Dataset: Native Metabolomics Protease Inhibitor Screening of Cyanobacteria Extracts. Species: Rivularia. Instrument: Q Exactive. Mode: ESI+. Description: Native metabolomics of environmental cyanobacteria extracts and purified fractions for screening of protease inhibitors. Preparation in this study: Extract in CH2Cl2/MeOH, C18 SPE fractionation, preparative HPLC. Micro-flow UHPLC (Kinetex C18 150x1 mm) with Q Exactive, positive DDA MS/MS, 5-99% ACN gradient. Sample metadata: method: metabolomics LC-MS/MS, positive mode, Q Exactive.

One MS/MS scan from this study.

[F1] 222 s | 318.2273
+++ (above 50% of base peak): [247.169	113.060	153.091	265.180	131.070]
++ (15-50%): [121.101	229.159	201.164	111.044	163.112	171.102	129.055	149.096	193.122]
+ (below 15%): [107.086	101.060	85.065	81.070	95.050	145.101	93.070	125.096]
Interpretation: Ion C16H32NO5+, likely [M+NH4]+ of C16H28O5; structure open.
Annotated peaks: 265.180 C16H25O3+ | 247.169 C16H23O2+ | 229.159 C16H21O+ | 201.164 C15H21+ | 171.102 C9H15O3+ | 163.112 C11H15O+ | 153.091 C9H13O2+ | 149.096 C10H13O+ | 145.101 C11H13+ | 131.070 C6H11O3+ | 129.055 C6H9O3+ | 125.096 C8H13O+ | 121.101 C9H13+ | 113.060 C6H9O2+ | 111.044 C6H7O2+ | 107.086 C8H11+ | 101.060 C5H9O2+ | 95.050 C6H7O+ | 93.070 C7H9+ | 85.065 C5H9O+ | 81.070 C6H9+
